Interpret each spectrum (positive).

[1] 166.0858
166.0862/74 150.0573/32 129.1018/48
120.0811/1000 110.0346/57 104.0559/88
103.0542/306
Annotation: C9H11NO2, seen as [M+H]+; assigned to Phenylalanine, NC(Cc1ccccc1)C(=O)O. Class: Carboxylic acids and derivatives. tR 35 s.
Possible structures for C9H11NO2 [M+H]+ (probability): Phenylalanine, NC(Cc1ccccc1)C(=O)O 0.93; something else 0.07
Fragment ions: m/z 103.0542 C8H7+ (CH5NO2 lost); m/z 120.0811 C8H10N+ phenylalanine immonium; m/z 166.0862 precursor

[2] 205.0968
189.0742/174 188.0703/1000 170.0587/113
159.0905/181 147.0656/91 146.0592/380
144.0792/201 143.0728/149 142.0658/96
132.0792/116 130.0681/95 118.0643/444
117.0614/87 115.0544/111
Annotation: C11H12N2O2, seen as [M+H]+. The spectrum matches Tryptophan, NC(Cc1c[nH]c2ccccc12)C(=O)O (MSI level 2). Isomers are not excluded. Class: Organoheterocyclic compounds / Indoles and derivatives. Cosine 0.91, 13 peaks. tR 87 s.
Fragment ions: m/z 115.0544 C9H7+ (C2H6N2O2 lost); m/z 118.0643 C8H8N+ (C3H5NO2 lost); m/z 142.0658 C10H8N+ (CH5NO2 lost); m/z 143.0728 C10H9N+•; m/z 146.0592 C9H8NO+ (C2H5NO lost); m/z 188.0703 C11H10NO2+ (NH3 lost)

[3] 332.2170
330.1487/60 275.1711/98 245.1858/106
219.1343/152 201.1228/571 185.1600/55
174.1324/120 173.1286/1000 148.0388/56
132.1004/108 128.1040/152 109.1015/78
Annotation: Ion C15H30N3O5+, likely [M+H]+ of C15H29N3O5; structure open. Class: Carboxylic acids and derivatives. tR 207 s.
Possible structures for C15H29N3O5 [M+H]+ (probability): Ser-Leu-Leu, CC(C)CC(NC(=O)C(CC(C)C)NC(=O)C(N)CO)C(=O)O 0.23; Ser-Leu-Ile, CCC(C)C(NC(=O)C(CC(C)C)NC(=O)C(N)CO)C(=O)O 0.09; Ser-Ile-Leu, CCC(C)C(NC(=O)C(N)CO)C(=O)NC(CC(C)C)C(=O)O 0.07; Ser-Ile-Ile, CCC(C)C(NC(=O)C(NC(=O)C(N)CO)C(C)CC)C(=O)O 0.05; something else 0.56
Fragment ions: m/z 109.1015 C8H13+; m/z 148.0388 C8H6NO2+; m/z 173.1286 C8H17N2O2+; m/z 201.1228 C9H17N2O3+; m/z 219.1343 C9H19N2O4+; m/z 245.1858 C12H25N2O3+ (C3H5NO2 lost)

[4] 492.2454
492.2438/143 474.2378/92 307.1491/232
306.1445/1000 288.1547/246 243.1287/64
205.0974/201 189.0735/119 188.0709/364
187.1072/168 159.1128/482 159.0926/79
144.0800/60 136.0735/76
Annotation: Ion C23H34N5O7+, likely [M+H]+ of C23H33N5O7; structure open. tR 213 s.
Possible structures for C23H33N5O7 [M+H]+ (probability): CC(C)C(NC(=O)C(N)CO)C(=O)NC(C(=O)NC(Cc1c[nH]c2ccccc12)C(=O)O)C(C)O (in silico) 0.21; something else 0.79
Fragment ions: m/z 144.0800 C10H10N+; m/z 159.0926 C10H11N2+; m/z 159.1128 C7H15N2O2+; m/z 187.1072 C8H15N2O3+; m/z 188.0709 C11H10NO2+; m/z 205.0974 C11H13N2O2+; m/z 288.1547 C12H22N3O5+; m/z 306.1445 C15H20N3O4+; m/z 474.2378 C23H32N5O6+ (H2O lost); m/z 492.2438 precursor

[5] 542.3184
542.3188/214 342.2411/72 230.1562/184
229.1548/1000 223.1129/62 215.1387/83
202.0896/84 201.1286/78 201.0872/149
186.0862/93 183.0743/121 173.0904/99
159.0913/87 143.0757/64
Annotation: Ion C25H44N5O8+, likely [M+H]+ of C25H43N5O8; structure open. Class: Polypeptides. tR 225 s.
Fragment ions: m/z 159.0913 C10H11N2+; m/z 201.0872 C8H13N2O4+; m/z 201.1286 C14H17O+; m/z 215.1387 C10H19N2O3+; m/z 223.1129 C16H15O+; m/z 229.1548 C11H21N2O3+

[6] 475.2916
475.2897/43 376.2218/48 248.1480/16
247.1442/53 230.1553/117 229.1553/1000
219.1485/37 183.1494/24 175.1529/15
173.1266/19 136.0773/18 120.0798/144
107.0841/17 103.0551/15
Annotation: Ion C25H39N4O5+, likely [M+H]+ of C25H38N4O5; structure open. tR 239 s.
Possible structures for C25H38N4O5 [M+H]+ (probability): CCC(C)C(NC(=O)C1CCCN1C(=O)C(Cc1ccccc1)NC(=O)C(N)C(C)C)C(=O)O (in silico) 0.12; CC(C)CC(NC(=O)C1CCCN1C(=O)C(Cc1ccccc1)NC(=O)C(N)C(C)C)C(=O)O (in silico) 0.05; something else 0.83
Fragment ions: m/z 229.1553 C11H21N2O3+; m/z 230.1553 C15H20NO+; m/z 247.1442 C14H19N2O2+; m/z 376.2218 C20H30N3O4+ (C5H9NO lost); m/z 475.2897 precursor

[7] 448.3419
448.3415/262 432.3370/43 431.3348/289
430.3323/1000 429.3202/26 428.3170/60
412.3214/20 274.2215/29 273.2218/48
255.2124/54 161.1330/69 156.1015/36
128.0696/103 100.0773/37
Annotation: Ion formula C27H46NO4+; adduct and structure open. Class: Steroids and steroid derivatives. tR 258 s.
Fragment ions: m/z 161.1330 C12H17+; m/z 255.2124 C19H27+; m/z 273.2218 C19H29O+; m/z 430.3323 C27H44NO3+ (H2O lost); m/z 448.3415 precursor

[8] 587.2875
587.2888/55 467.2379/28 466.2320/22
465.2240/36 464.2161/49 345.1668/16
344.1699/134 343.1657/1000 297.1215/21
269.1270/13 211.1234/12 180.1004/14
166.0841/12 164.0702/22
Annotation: Ion C33H39N4O6+, likely [M+H]+ of C33H38N4O6; structure open. Class: Tetrapyrroles and derivatives. tR 263 s.
Possible structures for C33H38N4O6 [M+H]+ (probability): C=CC1=C(C)C(Cc2[nH]c(C=C3N=C(CC4NC(=O)C(C)=C4C=C)C(C)=C3CCC(=O)O)c(CCC(=O)O)c2C)NC1=O (in silico) 0.13; something else 0.87
Fragment ions: m/z 343.1657 C19H23N2O4+; m/z 464.2161 C26H30N3O5+; m/z 587.2888 precursor

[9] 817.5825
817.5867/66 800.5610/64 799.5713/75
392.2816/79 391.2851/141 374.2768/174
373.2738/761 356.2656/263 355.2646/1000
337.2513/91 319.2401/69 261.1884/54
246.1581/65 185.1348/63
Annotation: Ion formula C48H81O10+; adduct and structure open. Class: Steroids and steroid derivatives. tR 281 s.
Possible structures for C24H40O5 [2M+H]+ (probability): cholic acid, CC(CCC(=O)O)C1CCC2C3C(O)CC4CC(O)CCC4(C)C3CC(O)C12C 0.30; something else 0.70
Fragment ions: m/z 337.2513 C24H33O+; m/z 355.2646 C24H35O2+; m/z 373.2738 C24H37O3+; m/z 391.2851 C24H39O4+; m/z 799.5713 C48H79O9+ (H2O lost); m/z 817.5867 precursor

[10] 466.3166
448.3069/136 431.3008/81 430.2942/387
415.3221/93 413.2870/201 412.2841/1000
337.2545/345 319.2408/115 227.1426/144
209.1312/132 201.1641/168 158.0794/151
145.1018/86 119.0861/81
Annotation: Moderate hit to glycocholic acid, CC(CCC(=O)NCC(=O)O)C1CCC2C3C(O)CC4CC(O)CCC4(C)C3CC(O)C12C; C26H43NO6 as [M+H]+. The formula is firmer than the structure. (Lipids and lipid-like molecules / Steroids and steroid derivatives). tR 289 s.
Fragment ions: m/z 201.1641 C15H21+; m/z 227.1426 C16H19O+; m/z 319.2408 C24H31+; m/z 337.2545 C24H33O+; m/z 412.2841 C26H38NO3+ (3 H2O lost); m/z 430.2942 C26H40NO4+ (2 H2O lost); m/z 448.3069 C26H42NO5+ (H2O lost)

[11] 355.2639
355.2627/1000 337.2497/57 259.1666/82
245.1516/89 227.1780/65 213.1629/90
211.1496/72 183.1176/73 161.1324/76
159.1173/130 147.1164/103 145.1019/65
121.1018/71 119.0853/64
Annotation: Ion formula C24H35O2+; adduct and structure open. Class: Steroids and steroid derivatives. tR 310 s.
Fragment ions: m/z 119.0853 C9H11+; m/z 121.1018 C9H13+; m/z 145.1019 C11H13+; m/z 147.1164 C11H15+; m/z 159.1173 C12H15+; m/z 161.1324 C12H17+; m/z 183.1176 C14H15+; m/z 213.1629 C16H21+; m/z 355.2627 precursor

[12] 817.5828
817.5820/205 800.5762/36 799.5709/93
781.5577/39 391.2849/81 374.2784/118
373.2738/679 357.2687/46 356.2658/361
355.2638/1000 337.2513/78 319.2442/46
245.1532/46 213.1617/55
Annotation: Ion formula C48H81O10+; adduct and structure open. Class: Steroids and steroid derivatives. tR 312 s.
Fragment ions: m/z 245.1532 C16H21O2+; m/z 337.2513 C24H33O+; m/z 355.2638 C24H35O2+; m/z 373.2738 C24H37O3+; m/z 391.2849 C24H39O4+; m/z 799.5709 C48H79O9+ (H2O lost); m/z 817.5820 precursor

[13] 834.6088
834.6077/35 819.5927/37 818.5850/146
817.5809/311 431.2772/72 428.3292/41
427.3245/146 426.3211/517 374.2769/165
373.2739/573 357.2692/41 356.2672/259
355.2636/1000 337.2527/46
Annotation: Ion formula C48H84NO10+; adduct and structure open. Class: Steroids and steroid derivatives. tR 312 s.
Fragment ions: m/z 337.2527 C24H33O+; m/z 355.2636 C24H35O2+; m/z 373.2739 C24H37O3+; m/z 426.3211 C24H44NO5+; m/z 431.2772 C26H39O5+; m/z 817.5809 C48H81O10+ (NH3 lost); m/z 834.6077 precursor

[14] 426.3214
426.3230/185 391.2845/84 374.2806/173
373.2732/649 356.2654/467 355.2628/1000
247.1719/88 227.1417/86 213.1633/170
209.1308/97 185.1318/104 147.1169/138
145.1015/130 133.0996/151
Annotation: cholic acid, CC(CCC(=O)O)C1CCC2C3C(O)CC4CC(O)CCC4(C)C3CC(O)C12C or a close isomer (C24H40O5, [M+NH4]+). Class: Steroids and steroid derivatives. tR 312 s.
Possible structures for C24H40O5 [M+NH4]+ (probability): cholic acid, CC(CCC(=O)O)C1CCC2C3C(O)CC4CC(O)CCC4(C)C3CC(O)C12C 0.43; Muricholic acid, CC(CCC(=O)O)C1CCC2C3C(O)C(O)C4CC(O)CCC4(C)C3CCC12C 0.10; CC(CCC(=O)O)C1C(O)CC2C3C(O)CC4CCCCC4(C)C3CC(O)C21C 0.07; CC(CCC(=O)O)C1CC(O)C2C3CCC4CC(O)CCC4(C)C3C(O)CC12C 0.05; 1,3,12-Trihydroxycholan-24-oic acid, CC(CCC(=O)O)C1CCC2C3CCC4CC(O)CC(O)C4(C)C3CC(O)C12C 0.04; something else 0.31
Fragment ions: m/z 145.1015 C11H13+; m/z 147.1169 C11H15+; m/z 185.1318 C14H17+; m/z 213.1633 C16H21+; m/z 355.2628 C24H35O2+ (H9NO3 lost); m/z 373.2732 C24H37O3+ (2 H2O + NH3 lost); m/z 374.2806 C24H38O3+•; m/z 391.2845 C24H39O4+ (H2O + NH3 lost); m/z 426.3230 precursor

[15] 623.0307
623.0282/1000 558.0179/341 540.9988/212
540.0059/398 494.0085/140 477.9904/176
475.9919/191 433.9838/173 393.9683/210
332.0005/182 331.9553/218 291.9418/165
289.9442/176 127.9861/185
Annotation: No confident match or formula. tR 327 s.

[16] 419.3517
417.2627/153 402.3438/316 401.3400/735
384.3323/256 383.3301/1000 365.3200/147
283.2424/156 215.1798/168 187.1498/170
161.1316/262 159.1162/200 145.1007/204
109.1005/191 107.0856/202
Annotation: Ion formula C27H47O3+; adduct and structure open. Class: Steroids and steroid derivatives. tR 350 s.
Fragment ions: m/z 107.0856 C8H11+; m/z 109.1005 C8H13+; m/z 145.1007 C11H13+; m/z 159.1162 C12H15+; m/z 215.1798 C16H23+; m/z 365.3200 C27H41+ (3 H2O lost); m/z 383.3301 C27H43O+ (2 H2O lost); m/z 401.3400 C27H45O2+ (H2O lost)

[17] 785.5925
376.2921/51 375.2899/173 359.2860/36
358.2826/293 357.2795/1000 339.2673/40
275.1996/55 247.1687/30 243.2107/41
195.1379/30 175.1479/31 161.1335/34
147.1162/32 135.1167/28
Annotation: Ion formula C48H81O8+; adduct and structure open. Class: Steroids and steroid derivatives. tR 354 s.
Possible structures for C24H40O4 [2M+H]+ (probability): ChenoDeoxyCholic acid, CC(CCC(=O)O)C1CCC2C3C(O)CC4CC(O)CCC4(C)C3CCC12C 0.30; Hyodeoxycholic acid, CC(CCC(=O)O)C1CCC2C3CC(O)C4CC(O)CCC4(C)C3CCC12C 0.06; something else 0.64
Fragment ions: m/z 243.2107 C18H27+; m/z 275.1996 C18H27O2+; m/z 339.2673 C24H35O+; m/z 357.2795 C24H37O2+; m/z 375.2899 C24H39O3+

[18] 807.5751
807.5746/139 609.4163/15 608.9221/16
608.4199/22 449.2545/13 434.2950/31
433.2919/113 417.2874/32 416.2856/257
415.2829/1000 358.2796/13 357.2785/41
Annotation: Ion formula C48H80NaO8+; adduct and structure open. Class: Steroids and steroid derivatives. tR 361 s.
Fragment ions: m/z 433.2919 C24H42NaO5+; m/z 807.5746 precursor

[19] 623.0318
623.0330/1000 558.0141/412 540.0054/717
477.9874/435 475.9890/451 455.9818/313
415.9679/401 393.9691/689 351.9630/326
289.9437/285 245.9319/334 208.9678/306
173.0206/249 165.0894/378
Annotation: Unknown. tR 381 s.

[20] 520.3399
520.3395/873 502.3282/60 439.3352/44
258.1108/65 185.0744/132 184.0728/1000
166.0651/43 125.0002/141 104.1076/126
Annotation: [M+H]+ of LPC 18:2, C26H50NO7P (rule-based lipid annotation). The chain is known only by its carbons and double bonds. tR 392 s.
Fragment ions: m/z 104.1076 C5H14NO+; m/z 125.0002 C2H6O4P+; m/z 166.0651 C12H8N+; m/z 184.0728 C5H15NO4P+; m/z 258.1108 C8H21NO6P+; m/z 502.3282 C26H49NO6P+ (H2O lost); m/z 520.3395 precursor

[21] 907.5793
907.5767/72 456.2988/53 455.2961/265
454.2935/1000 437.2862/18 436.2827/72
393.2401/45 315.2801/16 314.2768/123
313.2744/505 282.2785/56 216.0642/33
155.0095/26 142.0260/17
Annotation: Ion formula C42H89N2O14P2+; adduct and structure open. Class: Glycerophospholipids. tR 409 s.
Fragment ions: m/z 282.2785 C18H36NO+; m/z 313.2744 C19H37O3+; m/z 907.5767 precursor

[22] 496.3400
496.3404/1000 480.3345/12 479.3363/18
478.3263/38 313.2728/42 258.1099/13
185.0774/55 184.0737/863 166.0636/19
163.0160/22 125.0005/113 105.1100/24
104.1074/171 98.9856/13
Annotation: LPC 16:0, C24H50NO7P, [M+H]+; lysophosphatidylcholine by its class-specific fragments. tR 414 s.
Fragment ions: m/z 104.1074 C5H14NO+; m/z 125.0005 C2H6O4P+; m/z 184.0737 C5H15NO4P+; m/z 313.2728 C19H37O3+; m/z 496.3404 precursor

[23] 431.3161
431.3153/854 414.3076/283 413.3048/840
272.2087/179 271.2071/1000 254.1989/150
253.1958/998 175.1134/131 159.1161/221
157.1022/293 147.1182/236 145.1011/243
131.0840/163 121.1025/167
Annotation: Ion C27H43O4+, likely [M+H]+ of C27H42O4; structure open. Class: Steroids and steroid derivatives. tR 434 s.
Fragment ions: m/z 145.1011 C11H13+; m/z 157.1022 C12H13+; m/z 159.1161 C12H15+; m/z 253.1958 C19H25+; m/z 271.2071 C19H27O+; m/z 413.3048 C27H41O3+ (H2O lost); m/z 431.3153 precursor

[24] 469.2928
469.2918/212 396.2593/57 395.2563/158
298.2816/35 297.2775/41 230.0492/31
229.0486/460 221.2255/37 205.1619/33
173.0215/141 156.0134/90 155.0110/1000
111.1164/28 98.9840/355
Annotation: [M+H]+ of LPG O-16:1, C22H45O8P. tR 444 s.
Fragment ions: m/z 98.9840 H4O4P+; m/z 155.0110 C3H8O5P+; m/z 173.0215 C3H10O6P+; m/z 297.2775 C19H37O2+; m/z 395.2563 C19H40O6P+ (C3H6O2 lost); m/z 469.2918 precursor

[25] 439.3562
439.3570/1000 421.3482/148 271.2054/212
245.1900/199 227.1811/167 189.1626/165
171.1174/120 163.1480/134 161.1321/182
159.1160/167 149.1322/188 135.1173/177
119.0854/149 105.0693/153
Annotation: Ion formula C30H47O2+; adduct and structure open. tR 455 s.
Possible structures for C30H48O3 [M+H-H2O]+ (probability): CC1(CO)CC(O)C2(C)CCC3(C)C(=CC=C4C5(C)CCC(O)C(C)(C)C5CCC43C)C2C1 0.06; 2alpha-hydroxyismotiol-19-one, CC(C)C1CC(=O)C2C1(C)CCC1(C)C3=C(CCC21C)C1(C)CC(O)C(O)C(C)(C)C1CC3 0.04; something else 0.90
Fragment ions: m/z 105.0693 C8H9+; m/z 119.0854 C9H11+; m/z 135.1173 C10H15+; m/z 149.1322 C11H17+; m/z 159.1160 C12H15+; m/z 161.1321 C12H17+; m/z 163.1480 C12H19+; m/z 171.1174 C13H15+; m/z 245.1900 C17H25O+; m/z 271.2054 C19H27O+; m/z 421.3482 C30H45O+ (H2O lost); m/z 439.3570 precursor

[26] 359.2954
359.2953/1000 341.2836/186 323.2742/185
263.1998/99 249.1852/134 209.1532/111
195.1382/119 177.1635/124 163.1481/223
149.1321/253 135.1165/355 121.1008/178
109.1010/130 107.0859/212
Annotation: Ion formula C24H39O2+; adduct and structure open. Class: Steroids and steroid derivatives. tR 463 s.
Fragment ions: m/z 107.0859 C8H11+; m/z 109.1010 C8H13+; m/z 121.1008 C9H13+; m/z 135.1165 C10H15+; m/z 149.1321 C11H17+; m/z 163.1481 C12H19+; m/z 177.1635 C13H21+; m/z 195.1382 C12H19O2+; m/z 209.1532 C13H21O2+; m/z 249.1852 C16H25O2+; m/z 263.1998 C17H27O2+ (C7H12 lost); m/z 323.2742 C24H35+ (2 H2O lost); m/z 341.2836 C24H37O+ (H2O lost); m/z 359.2953 precursor

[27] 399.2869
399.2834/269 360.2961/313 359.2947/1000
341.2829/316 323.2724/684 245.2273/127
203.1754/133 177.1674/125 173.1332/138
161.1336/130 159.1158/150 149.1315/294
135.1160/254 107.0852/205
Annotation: C24H40O3, [M+Na]+: Lithocholic acid or an isomer (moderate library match). CC(CCC(=O)O)C1CCC2C3CCC4CC(O)CCC4(C)C3CCC12C. Class: Lipids and lipid-like molecules > Steroids and steroid derivatives. tR 464 s.
Fragment ions: m/z 107.0852 C8H11+; m/z 135.1160 C10H15+; m/z 161.1336 C12H17+; m/z 173.1332 C13H17+; m/z 245.2273 C18H29+; m/z 359.2947 C24H39O2+ (HNaO lost); m/z 399.2834 precursor

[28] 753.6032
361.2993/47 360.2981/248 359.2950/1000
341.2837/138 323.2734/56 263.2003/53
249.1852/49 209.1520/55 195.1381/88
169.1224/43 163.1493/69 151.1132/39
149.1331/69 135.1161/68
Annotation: Ion formula C48H81O6+; adduct and structure open. Class: Steroids and steroid derivatives. tR 465 s.
Fragment ions: m/z 135.1161 C10H15+; m/z 149.1331 C11H17+; m/z 169.1224 C10H17O2+; m/z 195.1381 C12H19O2+; m/z 249.1852 C16H25O2+; m/z 263.2003 C17H27O2+; m/z 323.2734 C24H35+; m/z 341.2837 C24H37O+; m/z 359.2950 C24H39O2+

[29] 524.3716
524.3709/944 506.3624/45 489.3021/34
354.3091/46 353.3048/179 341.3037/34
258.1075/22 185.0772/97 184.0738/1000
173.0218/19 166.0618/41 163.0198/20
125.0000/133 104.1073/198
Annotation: Lipid: LPC 18:0 (C26H54NO7P, [M+H]+). tR 479 s.
Fragment ions: m/z 104.1073 C5H14NO+; m/z 125.0000 C2H6O4P+; m/z 184.0738 C5H15NO4P+; m/z 353.3048 C22H41O3+; m/z 506.3624 C26H53NO6P+ (H2O lost); m/z 524.3709 precursor

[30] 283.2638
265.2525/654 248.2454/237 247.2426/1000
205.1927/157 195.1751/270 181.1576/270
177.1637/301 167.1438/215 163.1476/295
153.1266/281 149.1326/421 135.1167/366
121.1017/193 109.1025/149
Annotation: Ion formula C18H35O2+; adduct and structure open. tR 484 s.
Fragment ions: m/z 121.1017 C9H13+; m/z 135.1167 C10H15+; m/z 149.1326 C11H17+; m/z 153.1266 C10H17O+; m/z 167.1438 C11H19O+; m/z 195.1751 C13H23O+ (C5H12O lost); m/z 247.2426 C18H31+ (2 H2O lost); m/z 265.2525 C18H33O+ (H2O lost)

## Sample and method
Source: Homo sapiens
MS platform: maXis
Study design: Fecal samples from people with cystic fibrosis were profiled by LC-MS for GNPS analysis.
Material: feces
Clinical group: cystic fibrosis
Title: CF Fecal study
